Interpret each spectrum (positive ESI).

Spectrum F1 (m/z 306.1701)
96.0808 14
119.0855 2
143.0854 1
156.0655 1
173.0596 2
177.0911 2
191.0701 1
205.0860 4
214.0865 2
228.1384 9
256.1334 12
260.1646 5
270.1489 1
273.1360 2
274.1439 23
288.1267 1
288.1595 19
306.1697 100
Ion C17H24NO4+, likely [M+H]+ of C17H23NO4; structure open. Estimated probability 0.89. Eluted at 3.7 min.
Assigned peaks: m/z 96.0808 C6H10N+; m/z 119.0855 C9H11+; m/z 143.0854 C11H11+; m/z 156.0655 C7H10NO3+; m/z 173.0596 C11H9O2+; m/z 177.0911 C11H13O2+; m/z 191.0701 C11H11O3+; m/z 205.0860 C12H13O3+; m/z 228.1384 C15H18NO+ (C2H6O3 lost); m/z 256.1334 C16H18NO2+ (CH6O2 lost); m/z 260.1646 C16H22NO2+ (CH2O2 lost); m/z 270.1489 C17H20NO2+ (2 H2O lost); m/z 274.1439 C16H20NO3+ (CH4O lost); m/z 288.1595 C17H22NO3+ (H2O lost); m/z 306.1697 C17H24NO4+ precursor

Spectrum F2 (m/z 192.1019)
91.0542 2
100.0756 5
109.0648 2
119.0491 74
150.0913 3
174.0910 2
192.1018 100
The ion is C11H14NO2+. Estimated probability 1.00. Eluted at 3.7 min.
Assigned peaks: m/z 100.0756 C5H10NO+ (C6H4O lost); m/z 119.0491 C8H7O+ (C3H7NO lost); m/z 192.1018 C11H14NO2+ precursor

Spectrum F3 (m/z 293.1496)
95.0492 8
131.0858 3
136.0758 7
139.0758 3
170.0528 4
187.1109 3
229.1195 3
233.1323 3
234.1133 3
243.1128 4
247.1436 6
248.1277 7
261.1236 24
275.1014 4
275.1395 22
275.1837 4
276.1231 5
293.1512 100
Ion C15H21N2O4+, likely [M+H]+ of C15H20N2O4; structure open. Estimated probability 0.82. Eluted at 3.7 min.
Assigned peaks: m/z 95.0492 C6H7O+; m/z 131.0858 C10H11+; m/z 136.0758 C8H10NO+; m/z 139.0758 C8H11O2+; m/z 187.1109 C13H15O+; m/z 234.1133 C13H16NO3+ (C2H5NO lost); m/z 243.1128 C14H15N2O2+ (CH6O2 lost); m/z 247.1436 C14H19N2O2+ (CH2O2 lost); m/z 248.1277 C14H18NO3+ (CH3NO lost); m/z 261.1236 C14H17N2O3+ (CH4O lost); m/z 275.1395 C15H19N2O3+ (H2O lost); m/z 276.1231 C15H18NO4+ (NH3 lost); m/z 293.1512 C15H21N2O4+ precursor

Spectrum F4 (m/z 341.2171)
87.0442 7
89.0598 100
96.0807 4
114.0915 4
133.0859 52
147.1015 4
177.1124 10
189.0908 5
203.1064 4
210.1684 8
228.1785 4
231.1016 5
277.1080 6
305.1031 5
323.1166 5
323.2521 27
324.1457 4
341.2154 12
Ion C15H33O8+, likely [M+H]+ of C15H32O8; structure open. Estimated probability 0.98. Eluted at 3.8 min.
Chance of each structure for C15H32O8 [M+H]+: COCCOCCOCCOCCOCCOCCOCCO, p=15%; something else, p=85%
Assigned peaks: m/z 87.0442 C4H7O2+; m/z 89.0598 C4H9O2+; m/z 133.0859 C6H13O3+; m/z 147.1015 C7H15O3+; m/z 177.1124 C8H17O4+; m/z 341.2154 C15H33O8+ precursor

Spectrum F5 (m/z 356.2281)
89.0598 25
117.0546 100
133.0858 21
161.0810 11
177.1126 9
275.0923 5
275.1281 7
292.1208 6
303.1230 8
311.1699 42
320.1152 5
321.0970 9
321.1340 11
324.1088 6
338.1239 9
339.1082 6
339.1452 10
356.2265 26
Ion C15H34NO8+, likely [M+NH4]+ of C15H30O8; structure open. Estimated probability 0.95. Eluted at 3.8 min.
Assigned peaks: m/z 89.0598 C4H9O2+; m/z 117.0546 C5H9O3+; m/z 133.0858 C6H13O3+; m/z 161.0810 C7H13O4+; m/z 177.1126 C8H17O4+; m/z 311.1699 C13H27O8+ (C2H7N lost); m/z 356.2265 C15H34NO8+ precursor

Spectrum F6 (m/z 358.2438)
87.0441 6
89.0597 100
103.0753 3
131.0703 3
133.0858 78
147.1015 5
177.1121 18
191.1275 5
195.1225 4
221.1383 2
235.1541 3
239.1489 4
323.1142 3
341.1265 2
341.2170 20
Ion C15H36NO8+, likely [M+NH4]+ of C15H32O8; structure open. Likely class: Organooxygen compounds. Estimated probability 1.00. Eluted at 3.8 min.
Chance of each structure for C15H32O8 [M+NH4]+: COCCOCCOCCOCCOCCOCCOCCO, p=30%; OCCCOCCOCCOCCOCCOCCOCCO, p=19%; CC(O)COCCOCCOCCOCCOCCOCCO, p=17%; CC(CO)OCCOCCOCCOCCOCCOCCO (in silico), p=3%; something else, p=31%
Assigned peaks: m/z 87.0441 C4H7O2+; m/z 89.0597 C4H9O2+; m/z 133.0858 C6H13O3+; m/z 147.1015 C7H15O3+; m/z 177.1121 C8H17O4+; m/z 191.1275 C9H19O4+; m/z 341.2170 C15H33O8+ (NH3 lost)

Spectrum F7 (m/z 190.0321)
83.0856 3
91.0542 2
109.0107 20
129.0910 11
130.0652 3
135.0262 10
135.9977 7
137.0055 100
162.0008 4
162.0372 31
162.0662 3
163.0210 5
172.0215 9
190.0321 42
The ion is C10H8NOS+. Estimated probability 0.99. Eluted at 3.8 min.
Assigned peaks: m/z 109.0107 C6H5S+ (C4H3NO lost); m/z 135.0262 C8H7S+ (C2HNO lost); m/z 137.0055 C7H5OS+ (C3H3N lost); m/z 162.0372 C9H8NS+ (CO lost); m/z 163.0210 C9H7OS+ (HCN lost); m/z 172.0215 C10H6NS+ (H2O lost); m/z 190.0321 C10H8NOS+ precursor

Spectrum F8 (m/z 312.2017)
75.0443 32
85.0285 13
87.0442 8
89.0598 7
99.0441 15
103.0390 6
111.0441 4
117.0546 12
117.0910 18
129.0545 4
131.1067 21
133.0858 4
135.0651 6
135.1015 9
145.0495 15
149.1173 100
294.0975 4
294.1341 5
Ion C13H30NO7+, likely [M+NH4]+ of C13H26O7; structure open. Estimated probability 0.95. Eluted at 3.8 min.
Assigned peaks: m/z 75.0443 C3H7O2+; m/z 85.0285 C4H5O2+; m/z 87.0442 C4H7O2+; m/z 89.0598 C4H9O2+; m/z 99.0441 C5H7O2+; m/z 103.0390 C4H7O3+; m/z 117.0546 C5H9O3+; m/z 117.0910 C6H13O2+; m/z 129.0545 C6H9O3+; m/z 131.1067 C7H15O2+; m/z 133.0858 C6H13O3+; m/z 135.0651 C5H11O4+; m/z 135.1015 C6H15O3+; m/z 145.0495 C6H9O4+; m/z 149.1173 C7H17O3+

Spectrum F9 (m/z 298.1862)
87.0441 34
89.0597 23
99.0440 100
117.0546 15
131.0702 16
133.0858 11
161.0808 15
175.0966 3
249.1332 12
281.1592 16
Ion C12H28NO7+, likely [M+NH4]+ of C12H24O7; structure open. Estimated probability 0.99. Eluted at 3.8 min.
Chance of each structure for C12H24O7 [M+NH4]+: COC(=O)CCOCCOCCOCCOCCO, p=30%; COCCOC(=O)CCOCCOCCOCCO (in silico), p=3%; something else, p=67%
Assigned peaks: m/z 87.0441 C4H7O2+; m/z 89.0597 C4H9O2+; m/z 99.0440 C5H7O2+; m/z 117.0546 C5H9O3+; m/z 131.0702 C6H11O3+; m/z 133.0858 C6H13O3+; m/z 161.0808 C7H13O4+; m/z 249.1332 C11H21O6+ (CH7NO lost); m/z 281.1592 C12H25O7+ (NH3 lost)

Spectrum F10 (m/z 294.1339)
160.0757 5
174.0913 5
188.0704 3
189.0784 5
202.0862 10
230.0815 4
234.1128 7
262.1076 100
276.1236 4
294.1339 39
Ion C15H20NO5+, likely [M+H]+ of C15H19NO5; structure open. Estimated probability 0.91. Eluted at 3.9 min.
Assigned peaks: m/z 160.0757 C10H10NO+; m/z 174.0913 C11H12NO+; m/z 202.0862 C12H12NO2+ (C3H8O3 lost); m/z 234.1128 C13H16NO3+ (C2H4O2 lost); m/z 262.1076 C14H16NO4+ (CH4O lost); m/z 276.1236 C15H18NO4+ (H2O lost); m/z 294.1339 C15H20NO5+ precursor

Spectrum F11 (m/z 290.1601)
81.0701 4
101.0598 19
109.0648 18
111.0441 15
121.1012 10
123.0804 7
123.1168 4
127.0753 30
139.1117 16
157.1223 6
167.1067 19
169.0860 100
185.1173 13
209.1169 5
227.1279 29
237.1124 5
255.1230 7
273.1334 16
The ion is C13H24NO6+. Estimated probability 0.99. Eluted at 4.0 min.
Assigned peaks: m/z 101.0598 C5H9O2+; m/z 109.0648 C7H9O+; m/z 111.0441 C6H7O2+; m/z 121.1012 C9H13+; m/z 123.0804 C8H11O+; m/z 123.1168 C9H15+; m/z 127.0753 C7H11O2+; m/z 139.1117 C9H15O+; m/z 157.1223 C9H17O2+; m/z 167.1067 C10H15O2+; m/z 169.0860 C9H13O3+; m/z 185.1173 C10H17O3+; m/z 209.1169 C12H17O3+ (CH7NO3 lost); m/z 227.1279 C12H19O4+ (CH5NO2 lost); m/z 237.1124 C13H17O4+ (2 H2O + NH3 lost); m/z 255.1230 C13H19O5+ (H2O + NH3 lost); m/z 273.1334 C13H21O6+ (NH3 lost)

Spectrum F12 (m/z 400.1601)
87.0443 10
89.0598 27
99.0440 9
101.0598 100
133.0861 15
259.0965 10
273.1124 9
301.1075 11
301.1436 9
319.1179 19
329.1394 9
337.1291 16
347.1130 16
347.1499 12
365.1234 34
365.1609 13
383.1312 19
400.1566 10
Ion C18H26NO9+, likely [M+NH4]+ of C18H22O9; structure open. Estimated probability 0.98. Eluted at 4.0 min.
Assigned peaks: m/z 87.0443 C4H7O2+; m/z 89.0598 C4H9O2+; m/z 99.0440 C5H7O2+; m/z 101.0598 C5H9O2+; m/z 133.0861 C6H13O3+; m/z 259.0965 C15H15O4+; m/z 273.1124 C16H17O4+; m/z 301.1075 C17H17O5+ (CH9NO4 lost); m/z 319.1179 C17H19O6+ (CH7NO3 lost); m/z 337.1291 C17H21O7+ (CH5NO2 lost); m/z 347.1130 C18H19O7+ (2 H2O + NH3 lost); m/z 365.1234 C18H21O8+ (H2O + NH3 lost); m/z 400.1566 C18H26NO9+ precursor

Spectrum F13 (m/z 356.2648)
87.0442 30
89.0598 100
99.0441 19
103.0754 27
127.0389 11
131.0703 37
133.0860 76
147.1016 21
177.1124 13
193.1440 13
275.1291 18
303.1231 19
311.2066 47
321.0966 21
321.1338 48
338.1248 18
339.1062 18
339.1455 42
Ion C16H38NO7+, likely [M+NH4]+ of C16H34O7; structure open. Likely class: Organooxygen compounds. Estimated probability 0.90. Eluted at 4.0 min.
Assigned peaks: m/z 87.0442 C4H7O2+; m/z 89.0598 C4H9O2+; m/z 99.0441 C5H7O2+; m/z 103.0754 C5H11O2+; m/z 127.0389 C6H7O3+; m/z 131.0703 C6H11O3+; m/z 133.0860 C6H13O3+; m/z 147.1016 C7H15O3+; m/z 177.1124 C8H17O4+; m/z 193.1440 C9H21O4+; m/z 311.2066 C14H31O7+ (C2H7N lost)

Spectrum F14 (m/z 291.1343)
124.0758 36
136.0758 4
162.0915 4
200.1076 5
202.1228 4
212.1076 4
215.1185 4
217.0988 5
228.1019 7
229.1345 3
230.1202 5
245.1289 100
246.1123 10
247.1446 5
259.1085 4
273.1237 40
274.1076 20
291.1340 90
The ion is C15H19N2O4+. Estimated probability 1.00. Eluted at 4.0 min.
Assigned peaks: m/z 124.0758 C7H10NO+; m/z 136.0758 C8H10NO+; m/z 200.1076 C13H14NO+ (C2H5NO3 lost); m/z 212.1076 C14H14NO+ (CH5NO3 lost); m/z 215.1185 C13H15N2O+ (C2H4O3 lost); m/z 228.1019 C14H14NO2+ (CH5NO2 lost); m/z 245.1289 C14H17N2O2+ (CH2O2 lost); m/z 246.1123 C14H16NO3+ (CH3NO lost); m/z 247.1446 C14H19N2O2+ (CO2 lost); m/z 259.1085 C14H15N2O3+ (CH4O lost); m/z 273.1237 C15H17N2O3+ (H2O lost); m/z 274.1076 C15H16NO4+ (NH3 lost); m/z 291.1340 C15H19N2O4+ precursor

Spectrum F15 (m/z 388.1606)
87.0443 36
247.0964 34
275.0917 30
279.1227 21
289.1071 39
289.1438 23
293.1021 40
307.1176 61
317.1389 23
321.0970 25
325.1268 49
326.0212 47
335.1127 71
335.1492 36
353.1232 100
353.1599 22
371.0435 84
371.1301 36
Ion C17H26NO9+, likely [M+NH4]+ of C17H22O9; structure open. Likely class: Prenol lipids. Estimated probability 0.94. Eluted at 4.0 min.
Assigned peaks: m/z 87.0443 C4H7O2+; m/z 247.0964 C14H15O4+; m/z 275.0917 C15H15O5+; m/z 279.1227 C15H19O5+; m/z 289.1071 C16H17O5+ (CH9NO4 lost); m/z 293.1021 C15H17O6+ (C2H9NO3 lost); m/z 307.1176 C16H19O6+ (CH7NO3 lost); m/z 321.0970 C16H17O7+ (CH9NO2 lost); m/z 335.1127 C17H19O7+ (2 H2O + NH3 lost); m/z 353.1232 C17H21O8+ (H2O + NH3 lost)

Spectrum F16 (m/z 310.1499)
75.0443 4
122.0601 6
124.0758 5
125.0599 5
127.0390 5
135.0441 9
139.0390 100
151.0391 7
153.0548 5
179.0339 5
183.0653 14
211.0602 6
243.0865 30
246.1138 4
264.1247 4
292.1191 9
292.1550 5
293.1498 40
Ion C12H24NO8+, likely [M+NH4]+ of C12H20O8; structure open. Estimated probability 0.95. Eluted at 4.0 min.
Assigned peaks: m/z 75.0443 C3H7O2+; m/z 125.0599 C7H9O2+; m/z 127.0390 C6H7O3+; m/z 135.0441 C8H7O2+; m/z 139.0390 C7H7O3+; m/z 151.0391 C8H7O3+; m/z 153.0548 C8H9O3+; m/z 179.0339 C9H7O4+; m/z 183.0653 C9H11O4+; m/z 211.0602 C10H11O5+ (C2H13NO3 lost); m/z 243.0865 C11H15O6+ (CH9NO2 lost)

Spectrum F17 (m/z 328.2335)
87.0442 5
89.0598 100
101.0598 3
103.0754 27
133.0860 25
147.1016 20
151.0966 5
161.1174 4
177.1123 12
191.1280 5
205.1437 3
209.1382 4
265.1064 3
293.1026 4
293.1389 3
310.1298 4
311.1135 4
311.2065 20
Ion C14H34NO7+, likely [M+NH4]+ of C14H30O7; structure open. Likely class: Organooxygen compounds. Estimated probability 0.99. Eluted at 4.0 min.
Chance of each structure for C14H30O7 [M+NH4]+: OCCCOCCOCCOCCOCCOCCCO, p=10%; OCCCOCCCOCCOCCOCCOCCO (in silico), p=5%; CC(O)COC(C)COCCOCCOCCOCCO (in silico), p=4%; something else, p=81%
Assigned peaks: m/z 87.0442 C4H7O2+; m/z 89.0598 C4H9O2+; m/z 103.0754 C5H11O2+; m/z 133.0860 C6H13O3+; m/z 147.1016 C7H15O3+; m/z 151.0966 C6H15O4+; m/z 177.1123 C8H17O4+; m/z 311.2065 C14H31O7+ (NH3 lost)

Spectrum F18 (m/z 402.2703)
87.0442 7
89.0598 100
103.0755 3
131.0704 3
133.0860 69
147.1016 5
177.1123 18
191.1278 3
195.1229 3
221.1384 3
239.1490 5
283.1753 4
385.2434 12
Ion C17H40NO9+, likely [M+NH4]+ of C17H36O9; structure open. Likely class: Organooxygen compounds. Estimated probability 0.98. Eluted at 4.0 min.
Assigned peaks: m/z 87.0442 C4H7O2+; m/z 89.0598 C4H9O2+; m/z 133.0860 C6H13O3+; m/z 147.1016 C7H15O3+; m/z 177.1123 C8H17O4+; m/z 239.1490 C10H23O6+; m/z 283.1753 C12H27O7+; m/z 385.2434 C17H37O9+ (NH3 lost)

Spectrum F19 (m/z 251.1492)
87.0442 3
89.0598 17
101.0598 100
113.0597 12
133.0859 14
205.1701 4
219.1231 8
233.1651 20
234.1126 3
Ion C11H23O6+, likely [M+H]+ of C11H22O6; structure open. Likely class: Organooxygen compounds. Estimated probability 0.94. Eluted at 4.1 min.
Assigned peaks: m/z 89.0598 C4H9O2+; m/z 101.0598 C5H9O2+; m/z 113.0597 C6H9O2+; m/z 133.0859 C6H13O3+; m/z 219.1231 C10H19O5+ (CH4O lost)

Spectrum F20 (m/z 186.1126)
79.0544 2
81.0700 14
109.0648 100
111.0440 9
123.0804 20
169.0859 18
The ion is C9H16NO3+. Estimated probability 1.00. Eluted at 4.1 min.
Assigned peaks: m/z 81.0700 C6H9+; m/z 109.0648 C7H9O+ (C2H7NO2 lost); m/z 111.0440 C6H7O2+ (C3H9NO lost); m/z 123.0804 C8H11O+ (CH5NO2 lost); m/z 169.0859 C9H13O3+ (NH3 lost)

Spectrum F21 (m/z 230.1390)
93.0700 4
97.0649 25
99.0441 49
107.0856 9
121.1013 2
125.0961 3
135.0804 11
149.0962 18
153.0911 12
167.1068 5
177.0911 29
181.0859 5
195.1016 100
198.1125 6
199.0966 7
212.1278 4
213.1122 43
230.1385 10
The ion is C11H20NO4+. Likely class: Lactones. Estimated probability 1.00. Eluted at 4.2 min.
Assigned peaks: m/z 97.0649 C6H9O+; m/z 99.0441 C5H7O2+; m/z 107.0856 C8H11+; m/z 135.0804 C9H11O+ (C2H9NO3 lost); m/z 149.0962 C10H13O+ (CH7NO3 lost); m/z 153.0911 C9H13O2+ (C2H7NO2 lost); m/z 167.1068 C10H15O2+ (CH5NO2 lost); m/z 177.0911 C11H13O2+ (2 H2O + NH3 lost); m/z 181.0859 C10H13O3+ (CH7NO lost); m/z 195.1016 C11H15O3+ (H2O + NH3 lost); m/z 198.1125 C10H16NO3+ (CH4O lost); m/z 199.0966 C10H15O4+ (CH5N lost); m/z 212.1278 C11H18NO3+ (H2O lost); m/z 213.1122 C11H17O4+ (NH3 lost); m/z 230.1385 C11H20NO4+ precursor

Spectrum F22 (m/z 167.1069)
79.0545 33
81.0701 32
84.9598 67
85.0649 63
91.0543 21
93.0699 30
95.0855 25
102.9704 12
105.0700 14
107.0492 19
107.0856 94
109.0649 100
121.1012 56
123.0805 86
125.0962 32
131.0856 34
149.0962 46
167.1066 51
The ion is C10H15O2+. Estimated probability 1.00. Eluted at 4.2 min.
Assigned peaks: m/z 79.0545 C6H7+ (C4H8O2 lost); m/z 81.0701 C6H9+ (C4H6O2 lost); m/z 85.0649 C5H9O+ (C5H6O lost); m/z 91.0543 C7H7+ (C3H8O2 lost); m/z 93.0699 C7H9+ (C3H6O2 lost); m/z 95.0855 C7H11+ (C3H4O2 lost); m/z 105.0700 C8H9+ (C2H6O2 lost); m/z 107.0492 C7H7O+ (C3H8O lost); m/z 107.0856 C8H11+ (C2H4O2 lost); m/z 109.0649 C7H9O+ (C3H6O lost); m/z 121.1012 C9H13+ (CH2O2 lost); m/z 123.0805 C8H11O+ (C2H4O lost); m/z 125.0962 C8H13O+ (C2H2O lost); m/z 131.0856 C10H11+ (2 H2O lost); m/z 149.0962 C10H13O+ (H2O lost); m/z 167.1066 C10H15O2+ precursor

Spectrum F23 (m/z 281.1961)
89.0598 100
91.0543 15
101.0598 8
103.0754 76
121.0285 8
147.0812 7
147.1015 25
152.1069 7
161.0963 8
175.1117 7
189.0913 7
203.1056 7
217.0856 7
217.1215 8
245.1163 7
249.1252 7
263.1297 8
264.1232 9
Ion C13H29O6+, likely [M+H]+ of C13H28O6; structure open. Likely class: Organooxygen compounds. Estimated probability 0.97. Eluted at 4.2 min.
Assigned peaks: m/z 89.0598 C4H9O2+; m/z 91.0543 C7H7+; m/z 101.0598 C5H9O2+; m/z 103.0754 C5H11O2+; m/z 147.0812 C10H11O+; m/z 147.1015 C7H15O3+

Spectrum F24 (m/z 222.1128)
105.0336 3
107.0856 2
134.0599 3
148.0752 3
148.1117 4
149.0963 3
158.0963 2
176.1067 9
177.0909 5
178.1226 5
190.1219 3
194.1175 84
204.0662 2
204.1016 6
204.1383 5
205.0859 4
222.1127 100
The ion is C12H16NO3+. Estimated probability 1.00. Eluted at 4.2 min.
Assigned peaks: m/z 148.1117 C10H14N+ (C2H2O3 lost); m/z 176.1067 C11H14NO+ (CH2O2 lost); m/z 177.0909 C11H13O2+ (CH3NO lost); m/z 178.1226 C11H16NO+ (CO2 lost); m/z 194.1175 C11H16NO2+ (CO lost); m/z 204.1016 C12H14NO2+ (H2O lost); m/z 205.0859 C12H13O3+ (NH3 lost); m/z 222.1127 C12H16NO3+ precursor

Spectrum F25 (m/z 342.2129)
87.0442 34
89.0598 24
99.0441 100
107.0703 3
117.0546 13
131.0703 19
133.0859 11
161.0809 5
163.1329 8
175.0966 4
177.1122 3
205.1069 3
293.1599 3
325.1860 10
Ion C14H32NO8+, likely [M+NH4]+ of C14H28O8; structure open. Estimated probability 0.99. Eluted at 4.2 min.
Chance of each structure for C14H28O8 [M+NH4]+: COC(=O)CCOCCOCCOCCOCCOCCO, p=23%; something else, p=77%
Assigned peaks: m/z 87.0442 C4H7O2+; m/z 89.0598 C4H9O2+; m/z 99.0441 C5H7O2+; m/z 117.0546 C5H9O3+; m/z 131.0703 C6H11O3+; m/z 133.0859 C6H13O3+; m/z 161.0809 C7H13O4+; m/z 163.1329 C8H19O3+; m/z 325.1860 C14H29O8+ (NH3 lost)

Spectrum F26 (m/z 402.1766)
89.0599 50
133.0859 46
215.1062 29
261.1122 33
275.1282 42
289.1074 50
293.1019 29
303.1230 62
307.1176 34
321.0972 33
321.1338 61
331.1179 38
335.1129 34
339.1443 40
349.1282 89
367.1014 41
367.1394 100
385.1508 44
Ion C18H28NO9+, likely [M+NH4]+ of C18H24O9; structure open. Estimated probability 0.97. Eluted at 4.2 min.
Assigned peaks: m/z 89.0599 C4H9O2+; m/z 133.0859 C6H13O3+; m/z 215.1062 C14H15O2+; m/z 261.1122 C15H17O4+; m/z 275.1282 C16H19O4+; m/z 289.1074 C16H17O5+; m/z 293.1019 C15H17O6+; m/z 303.1230 C17H19O5+ (CH9NO4 lost); m/z 307.1176 C16H19O6+ (C2H9NO3 lost); m/z 321.0972 C16H17O7+ (C2H11NO2 lost); m/z 321.1338 C17H21O6+ (CH7NO3 lost); m/z 331.1179 C18H19O6+ (H9NO3 lost); m/z 335.1129 C17H19O7+ (CH9NO2 lost); m/z 339.1443 C17H23O7+ (CH5NO2 lost); m/z 349.1282 C18H21O7+ (2 H2O + NH3 lost); m/z 367.1394 C18H23O8+ (H2O + NH3 lost)

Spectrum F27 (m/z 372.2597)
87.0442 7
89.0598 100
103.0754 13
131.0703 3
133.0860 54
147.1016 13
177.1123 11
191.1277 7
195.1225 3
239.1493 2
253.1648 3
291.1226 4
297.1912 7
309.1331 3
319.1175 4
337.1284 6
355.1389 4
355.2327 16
Ion C16H38NO8+, likely [M+NH4]+ of C16H34O8; structure open. Likely class: Organooxygen compounds. Estimated probability 0.99. Eluted at 4.2 min.
Assigned peaks: m/z 87.0442 C4H7O2+; m/z 89.0598 C4H9O2+; m/z 103.0754 C5H11O2+; m/z 133.0860 C6H13O3+; m/z 147.1016 C7H15O3+; m/z 177.1123 C8H17O4+; m/z 191.1277 C9H19O4+; m/z 297.1912 C13H29O7+ (C3H9NO lost); m/z 355.2327 C16H35O8+ (NH3 lost)

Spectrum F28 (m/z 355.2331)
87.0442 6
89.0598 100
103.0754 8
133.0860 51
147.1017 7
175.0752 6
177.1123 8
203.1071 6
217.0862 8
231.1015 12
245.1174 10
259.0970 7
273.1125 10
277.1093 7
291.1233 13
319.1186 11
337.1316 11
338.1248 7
Ion C16H35O8+, likely [M+H]+ of C16H34O8; structure open. Likely class: Organooxygen compounds. Estimated probability 0.97. Eluted at 4.2 min.
Assigned peaks: m/z 87.0442 C4H7O2+; m/z 89.0598 C4H9O2+; m/z 103.0754 C5H11O2+; m/z 133.0860 C6H13O3+; m/z 147.1017 C7H15O3+; m/z 175.0752 C11H11O2+; m/z 177.1123 C8H17O4+

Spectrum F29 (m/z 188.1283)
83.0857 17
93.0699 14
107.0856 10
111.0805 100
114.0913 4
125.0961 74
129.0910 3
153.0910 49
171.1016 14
The ion is C9H18NO3+. Likely class: Lactones. Estimated probability 1.00. Eluted at 4.2 min.
Assigned peaks: m/z 83.0857 C6H11+; m/z 93.0699 C7H9+ (C2H9NO3 lost); m/z 107.0856 C8H11+ (CH7NO3 lost); m/z 111.0805 C7H11O+ (C2H7NO2 lost); m/z 125.0961 C8H13O+ (CH5NO2 lost); m/z 153.0910 C9H13O2+ (H2O + NH3 lost); m/z 171.1016 C9H15O3+ (NH3 lost)

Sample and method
Source given for the study: environmental samples
Acquired on: Q Exactive
Preparation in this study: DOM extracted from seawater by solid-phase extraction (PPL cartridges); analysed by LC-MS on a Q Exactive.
Sample metadata: method: Q Exactive LC-MS; material: coral reef seawater dissolved organic matter; extract: solid-phase extraction (PPL); setting: coral reef
Dataset: DOM - Curacao Coral Reef
Repository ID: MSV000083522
